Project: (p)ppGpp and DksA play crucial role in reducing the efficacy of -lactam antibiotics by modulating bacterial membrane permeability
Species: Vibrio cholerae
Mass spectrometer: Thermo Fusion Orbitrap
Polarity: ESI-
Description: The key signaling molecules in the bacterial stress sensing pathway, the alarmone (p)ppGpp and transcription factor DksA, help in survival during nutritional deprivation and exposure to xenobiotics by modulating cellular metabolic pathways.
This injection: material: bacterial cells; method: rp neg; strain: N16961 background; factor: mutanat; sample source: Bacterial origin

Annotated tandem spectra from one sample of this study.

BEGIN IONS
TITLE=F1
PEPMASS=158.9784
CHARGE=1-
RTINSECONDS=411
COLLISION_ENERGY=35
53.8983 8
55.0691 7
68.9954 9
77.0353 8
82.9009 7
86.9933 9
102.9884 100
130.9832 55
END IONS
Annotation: Unknown.

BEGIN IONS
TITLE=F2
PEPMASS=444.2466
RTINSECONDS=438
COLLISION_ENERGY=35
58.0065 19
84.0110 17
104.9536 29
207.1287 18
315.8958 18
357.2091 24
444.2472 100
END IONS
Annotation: No annotation.

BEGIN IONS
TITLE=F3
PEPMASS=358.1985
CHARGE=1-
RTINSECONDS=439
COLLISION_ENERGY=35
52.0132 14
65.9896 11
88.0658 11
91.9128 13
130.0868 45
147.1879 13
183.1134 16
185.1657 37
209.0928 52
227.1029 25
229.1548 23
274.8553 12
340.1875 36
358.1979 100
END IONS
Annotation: Ion formula probably C16H28N3O6-. Estimated probability 0.90.
Annotated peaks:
m/z 130.0868 C6H12NO2-
m/z 183.1134 C9H15N2O2-
m/z 185.1657 C10H21N2O-
m/z 209.0928 C10H13N2O3-
m/z 227.1029 C10H15N2O4-
m/z 229.1548 C11H21N2O3-
m/z 340.1875 C16H26N3O5- (loss of H2O)
m/z 358.1979 C16H28N3O6- precursor
Possible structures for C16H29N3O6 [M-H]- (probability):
Asp-Ile-Leu, CCC(C)C(NC(=O)C(N)CC(=O)O)C(=O)NC(CC(C)C)C(=O)O 0.13
Glu-Val-Leu, CC(C)CC(NC(=O)C(NC(=O)C(N)CCC(=O)O)C(C)C)C(=O)O 0.09
Asp-Ile-Ile, CCC(C)C(NC(=O)C(NC(=O)C(N)CC(=O)O)C(C)CC)C(=O)O 0.07
Val-Glu-Leu, CC(C)CC(NC(=O)C(CCC(=O)O)NC(=O)C(N)C(C)C)C(=O)O 0.05
Glu-Val-Ile, CCC(C)C(NC(=O)C(NC(=O)C(N)CCC(=O)O)C(C)C)C(=O)O 0.05
not listed 0.61

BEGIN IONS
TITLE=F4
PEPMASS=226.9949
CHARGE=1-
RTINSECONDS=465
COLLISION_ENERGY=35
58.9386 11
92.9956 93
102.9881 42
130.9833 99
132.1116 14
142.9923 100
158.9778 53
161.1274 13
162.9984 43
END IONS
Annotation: The ion is C5H2F7O2-. Estimated probability 0.99.
Annotated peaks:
m/z 92.9956 C3F3-
m/z 142.9923 C4F5- (loss of CH2F2O2)
m/z 162.9984 C4HF6- (loss of CHFO2)

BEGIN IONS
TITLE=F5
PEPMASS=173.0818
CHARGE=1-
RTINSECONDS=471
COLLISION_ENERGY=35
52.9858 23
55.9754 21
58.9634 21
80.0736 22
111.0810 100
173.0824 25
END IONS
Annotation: The ion is C8H13O4-. Estimated probability 0.96.
Annotated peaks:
m/z 111.0810 C7H11O- (loss of CH2O3)
m/z 173.0824 C8H13O4- precursor

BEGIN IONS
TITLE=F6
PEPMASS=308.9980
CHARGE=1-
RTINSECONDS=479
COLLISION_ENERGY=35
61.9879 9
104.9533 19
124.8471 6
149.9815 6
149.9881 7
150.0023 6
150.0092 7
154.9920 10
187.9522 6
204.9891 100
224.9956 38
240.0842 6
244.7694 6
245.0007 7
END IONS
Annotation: Likely formula C6H5F7O2 ([M-H+HCOONa]-, ion C7H5F7NaO4-). This ion alone may not settle the call. Estimated probability 0.91.
Annotated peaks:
m/z 224.9956 C6H3F5NaO2- (loss of CH2F2O2)
m/z 245.0007 C6H4F6NaO2- (loss of CHFO2)

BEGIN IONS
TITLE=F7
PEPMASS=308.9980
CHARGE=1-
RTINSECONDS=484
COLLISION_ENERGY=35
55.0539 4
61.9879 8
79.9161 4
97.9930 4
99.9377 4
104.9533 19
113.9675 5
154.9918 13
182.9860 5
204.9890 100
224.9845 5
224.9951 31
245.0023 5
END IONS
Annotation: Likely formula C6H5F7O2 ([M-H+HCOONa]-, ion C7H5F7NaO4-). This ion alone may not settle the call. Estimated probability 0.91.
Annotated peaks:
m/z 224.9951 C6H3F5NaO2- (loss of CH2F2O2)
m/z 245.0023 C6H4F6NaO2- (loss of CHFO2)

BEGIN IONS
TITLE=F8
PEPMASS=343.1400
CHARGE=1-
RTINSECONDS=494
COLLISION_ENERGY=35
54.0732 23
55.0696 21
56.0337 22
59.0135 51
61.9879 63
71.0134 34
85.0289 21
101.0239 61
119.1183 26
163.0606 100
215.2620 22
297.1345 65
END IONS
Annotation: The ion is C16H23O8-. Estimated probability 0.98.
Annotated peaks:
m/z 59.0135 C2H3O2-
m/z 71.0134 C3H3O2-
m/z 85.0289 C4H5O2-
m/z 101.0239 C4H5O3-
m/z 163.0606 C6H11O5-
m/z 297.1345 C15H21O6- (loss of CH2O2)

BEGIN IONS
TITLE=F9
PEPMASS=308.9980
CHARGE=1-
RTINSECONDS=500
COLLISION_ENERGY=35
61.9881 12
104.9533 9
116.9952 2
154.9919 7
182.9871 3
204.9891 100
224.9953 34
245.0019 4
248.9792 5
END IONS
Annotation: The ion is C7H5F7NaO4-. This ion alone may not settle the call. Estimated probability 0.96.
Annotated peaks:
m/z 224.9953 C6H3F5NaO2- (loss of CH2F2O2)
m/z 248.9792 C7F7O2- (loss of H5NaO2)

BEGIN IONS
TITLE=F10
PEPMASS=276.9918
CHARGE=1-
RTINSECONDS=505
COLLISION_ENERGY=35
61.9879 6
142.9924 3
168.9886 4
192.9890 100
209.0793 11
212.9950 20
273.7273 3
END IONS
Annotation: The ion is C6H4F6NaO4-. This ion alone may not settle the call. Estimated probability 0.96.
Annotated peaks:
m/z 192.9890 C5H2F4NaO2- (loss of CH2F2O2)
m/z 212.9950 C5H3F5NaO2- (loss of CHFO2)

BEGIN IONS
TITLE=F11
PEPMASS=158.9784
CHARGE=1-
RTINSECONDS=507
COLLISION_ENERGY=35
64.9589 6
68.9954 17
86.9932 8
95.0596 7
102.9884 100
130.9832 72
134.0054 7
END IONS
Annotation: No annotation.

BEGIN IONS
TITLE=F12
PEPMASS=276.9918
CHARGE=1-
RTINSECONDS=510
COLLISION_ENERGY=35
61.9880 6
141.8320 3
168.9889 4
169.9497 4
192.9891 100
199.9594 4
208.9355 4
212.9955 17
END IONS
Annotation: The ion is C6H4F6NaO4-. This ion alone may not settle the call. Estimated probability 0.95.
Annotated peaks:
m/z 192.9891 C5H2F4NaO2- (loss of CH2F2O2)
m/z 212.9955 C5H3F5NaO2- (loss of CHFO2)

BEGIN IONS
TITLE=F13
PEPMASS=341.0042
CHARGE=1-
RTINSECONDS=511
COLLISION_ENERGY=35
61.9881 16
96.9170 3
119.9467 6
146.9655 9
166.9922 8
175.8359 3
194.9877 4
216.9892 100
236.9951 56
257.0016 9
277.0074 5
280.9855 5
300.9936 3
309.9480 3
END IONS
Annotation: No confident match or formula.

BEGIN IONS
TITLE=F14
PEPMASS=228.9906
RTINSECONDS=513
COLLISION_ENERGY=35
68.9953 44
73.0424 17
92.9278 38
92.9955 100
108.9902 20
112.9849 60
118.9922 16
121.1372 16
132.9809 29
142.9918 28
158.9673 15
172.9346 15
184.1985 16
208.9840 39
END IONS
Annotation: Unknown.

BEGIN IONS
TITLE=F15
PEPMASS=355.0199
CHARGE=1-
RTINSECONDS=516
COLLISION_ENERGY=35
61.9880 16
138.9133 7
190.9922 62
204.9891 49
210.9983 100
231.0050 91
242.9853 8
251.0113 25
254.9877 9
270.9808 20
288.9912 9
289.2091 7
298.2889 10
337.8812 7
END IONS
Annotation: Not annotated.

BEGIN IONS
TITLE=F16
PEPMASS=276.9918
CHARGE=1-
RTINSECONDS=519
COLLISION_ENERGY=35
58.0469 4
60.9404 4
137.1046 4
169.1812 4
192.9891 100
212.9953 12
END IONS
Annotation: The ion is C6H4F6NaO4-. This ion alone may not settle the call. Estimated probability 0.90.
Annotated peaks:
m/z 192.9891 C5H2F4NaO2- (loss of CH2F2O2)
m/z 212.9953 C5H3F5NaO2- (loss of CHFO2)

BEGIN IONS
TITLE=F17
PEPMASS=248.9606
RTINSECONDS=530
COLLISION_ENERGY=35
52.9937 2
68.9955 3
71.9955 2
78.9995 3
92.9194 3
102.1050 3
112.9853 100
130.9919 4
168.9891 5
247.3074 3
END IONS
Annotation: Unassigned.

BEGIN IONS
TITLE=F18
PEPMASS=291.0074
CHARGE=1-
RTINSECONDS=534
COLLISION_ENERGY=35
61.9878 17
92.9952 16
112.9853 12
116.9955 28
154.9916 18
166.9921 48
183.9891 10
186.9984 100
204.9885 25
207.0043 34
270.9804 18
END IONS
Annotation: Not annotated.

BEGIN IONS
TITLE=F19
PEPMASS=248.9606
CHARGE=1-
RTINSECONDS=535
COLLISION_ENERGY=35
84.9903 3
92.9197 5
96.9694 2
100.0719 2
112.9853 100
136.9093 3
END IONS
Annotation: Unassigned.

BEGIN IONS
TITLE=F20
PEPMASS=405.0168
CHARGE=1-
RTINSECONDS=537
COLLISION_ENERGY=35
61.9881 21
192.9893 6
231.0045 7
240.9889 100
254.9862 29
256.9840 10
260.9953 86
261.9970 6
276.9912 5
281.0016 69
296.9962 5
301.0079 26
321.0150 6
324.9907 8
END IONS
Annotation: No annotation.

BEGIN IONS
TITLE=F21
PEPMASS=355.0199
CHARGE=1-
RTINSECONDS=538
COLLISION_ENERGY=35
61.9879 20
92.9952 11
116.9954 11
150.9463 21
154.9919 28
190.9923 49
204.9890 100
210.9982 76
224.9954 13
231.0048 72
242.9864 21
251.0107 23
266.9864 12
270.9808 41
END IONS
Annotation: Unassigned.

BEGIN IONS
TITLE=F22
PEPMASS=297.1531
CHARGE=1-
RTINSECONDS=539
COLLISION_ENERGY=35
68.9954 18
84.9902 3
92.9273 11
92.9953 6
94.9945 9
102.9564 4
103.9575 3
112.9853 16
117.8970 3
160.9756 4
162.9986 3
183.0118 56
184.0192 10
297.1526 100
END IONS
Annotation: Likely formula C16H26O3S ([M-H]-, ion C16H25O3S-). Likely class: Benzene and substituted derivatives. Estimated probability 0.95.
Annotated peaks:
m/z 183.0118 C8H7O3S-
m/z 184.0192 C8H8O3S-•
m/z 297.1526 C16H25O3S- precursor
Possible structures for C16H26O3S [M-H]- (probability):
4-decan-2-ylbenzenesulfonic acid, CCCCCCCCC(C)c1ccc(S(=O)(=O)O)cc1 0.06
4-decan-3-ylbenzenesulfonic acid, CCCCCCCC(CC)c1ccc(S(=O)(=O)O)cc1 0.04
not listed 0.90

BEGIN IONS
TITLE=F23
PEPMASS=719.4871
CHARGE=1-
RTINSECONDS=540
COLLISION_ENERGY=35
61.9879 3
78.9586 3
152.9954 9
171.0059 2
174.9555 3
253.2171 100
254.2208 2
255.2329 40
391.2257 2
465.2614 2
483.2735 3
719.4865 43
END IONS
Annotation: Lipid: PG 16:0_16:1 (C38H73O10P, [M-H]-).
Annotated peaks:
m/z 152.9954 C3H6O5P-
m/z 253.2171 C16H29O2-
m/z 255.2329 C16H31O2-
m/z 719.4865 C38H72O10P- precursor

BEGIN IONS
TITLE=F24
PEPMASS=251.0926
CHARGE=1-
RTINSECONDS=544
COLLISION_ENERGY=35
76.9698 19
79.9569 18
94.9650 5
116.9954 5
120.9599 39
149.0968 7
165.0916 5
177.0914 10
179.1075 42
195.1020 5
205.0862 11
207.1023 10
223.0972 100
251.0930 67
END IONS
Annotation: The ion is C13H15O5-. Estimated probability 0.98.
Annotated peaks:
m/z 149.0968 C10H13O-
m/z 165.0916 C10H13O2- (loss of C3H2O3)
m/z 177.0914 C11H13O2- (loss of C2H2O3)
m/z 179.1075 C11H15O2- (loss of C2O3)
m/z 195.1020 C11H15O3- (loss of C2O2)
m/z 205.0862 C12H13O3- (loss of CH2O2)
m/z 207.1023 C12H15O3- (loss of CO2)
m/z 223.0972 C12H15O4- (loss of CO)
m/z 251.0930 C13H15O5- precursor

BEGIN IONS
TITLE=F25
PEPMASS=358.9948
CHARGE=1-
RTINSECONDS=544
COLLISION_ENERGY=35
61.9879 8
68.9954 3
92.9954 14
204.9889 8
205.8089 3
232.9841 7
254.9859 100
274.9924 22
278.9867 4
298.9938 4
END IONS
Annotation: Unassigned.

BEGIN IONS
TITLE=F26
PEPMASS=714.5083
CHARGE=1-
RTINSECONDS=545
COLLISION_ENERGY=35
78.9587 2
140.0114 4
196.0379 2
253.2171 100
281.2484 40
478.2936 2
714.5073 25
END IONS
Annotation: [M-H]- of PE 16:1_18:1, C39H74NO8P (rule-based lipid annotation).
Annotated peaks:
m/z 140.0114 C2H7NO4P-
m/z 253.2171 C16H29O2-
m/z 281.2484 C18H33O2-
m/z 714.5073 C39H73NO8P- precursor

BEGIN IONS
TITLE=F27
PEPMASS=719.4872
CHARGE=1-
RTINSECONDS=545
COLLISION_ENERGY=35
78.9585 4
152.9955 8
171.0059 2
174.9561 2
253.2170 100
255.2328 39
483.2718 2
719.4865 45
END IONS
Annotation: phosphatidylglycerol (or its isomer BMP); PG 16:0_16:1; C38H73O10P; [M-H]-.
Annotated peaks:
m/z 152.9955 C3H6O5P-
m/z 253.2170 C16H29O2-
m/z 255.2328 C16H31O2-
m/z 719.4865 C38H72O10P- precursor

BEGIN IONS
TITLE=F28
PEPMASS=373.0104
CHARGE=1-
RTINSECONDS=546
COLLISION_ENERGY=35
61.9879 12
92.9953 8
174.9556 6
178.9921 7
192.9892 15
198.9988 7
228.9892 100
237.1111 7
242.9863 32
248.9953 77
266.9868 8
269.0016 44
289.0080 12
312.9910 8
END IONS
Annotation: Unassigned.

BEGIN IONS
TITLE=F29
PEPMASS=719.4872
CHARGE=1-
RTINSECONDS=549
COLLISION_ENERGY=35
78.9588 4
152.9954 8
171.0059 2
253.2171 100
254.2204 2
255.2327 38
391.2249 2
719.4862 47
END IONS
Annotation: [M-H]- of PG 16:0_16:1, C38H73O10P (rule-based lipid annotation).
Annotated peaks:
m/z 152.9954 C3H6O5P-
m/z 253.2171 C16H29O2-
m/z 255.2327 C16H31O2-
m/z 719.4862 C38H72O10P- precursor

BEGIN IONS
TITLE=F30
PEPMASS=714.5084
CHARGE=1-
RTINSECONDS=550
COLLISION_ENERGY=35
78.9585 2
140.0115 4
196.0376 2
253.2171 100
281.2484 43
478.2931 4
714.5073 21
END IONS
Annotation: Fragments are those of a phosphatidylethanolamine. Mass fits PE 16:1_18:1, C39H74NO8P, as [M-H]-.
Annotated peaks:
m/z 253.2171 C16H29O2-
m/z 281.2484 C18H33O2-
m/z 478.2931 C23H45NO7P-
m/z 714.5073 C39H73NO8P- precursor

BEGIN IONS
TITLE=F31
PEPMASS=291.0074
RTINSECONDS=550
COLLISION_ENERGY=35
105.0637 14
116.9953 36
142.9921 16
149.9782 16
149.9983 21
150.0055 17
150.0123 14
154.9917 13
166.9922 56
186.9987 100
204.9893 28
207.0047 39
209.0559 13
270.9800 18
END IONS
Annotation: Not annotated.

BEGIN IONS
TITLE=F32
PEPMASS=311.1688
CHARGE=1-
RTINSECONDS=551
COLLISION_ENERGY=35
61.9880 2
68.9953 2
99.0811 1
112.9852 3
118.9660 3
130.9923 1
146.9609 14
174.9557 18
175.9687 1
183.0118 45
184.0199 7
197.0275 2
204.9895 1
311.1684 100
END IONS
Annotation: Likely formula C17H28O3S ([M-H]-, ion C17H27O3S-). Likely class: Benzene and substituted derivatives. Estimated probability 0.98.
Annotated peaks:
m/z 183.0118 C8H7O3S-
m/z 184.0199 C8H8O3S-•
m/z 311.1684 C17H27O3S- precursor
Possible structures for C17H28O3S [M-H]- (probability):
4-undecan-3-ylbenzenesulfonic acid, CCCCCCCCC(CC)c1ccc(S(=O)(=O)O)cc1 0.12
4-undecan-6-ylbenzenesulfonic acid, CCCCCC(CCCCC)c1ccc(S(=O)(=O)O)cc1 0.11
4-undecan-2-ylbenzenesulfonic acid, CCCCCCCCCC(C)c1ccc(S(=O)(=O)O)cc1 0.06
C11-LAS, CCCCCCC(CCCC)c1ccc(S(=O)(=O)O)cc1 0.05
not listed 0.66

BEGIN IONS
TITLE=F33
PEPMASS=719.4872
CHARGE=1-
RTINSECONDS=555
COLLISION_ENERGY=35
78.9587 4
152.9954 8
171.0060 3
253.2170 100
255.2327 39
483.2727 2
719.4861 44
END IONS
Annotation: Fragments are those of a phosphatidylglycerol (or its isomer BMP). Mass fits PG 16:0_16:1, C38H73O10P, as [M-H]-. Double-bond positions are not determined.
Annotated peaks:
m/z 152.9954 C3H6O5P-
m/z 253.2170 C16H29O2-
m/z 255.2327 C16H31O2-
m/z 719.4861 C38H72O10P- precursor
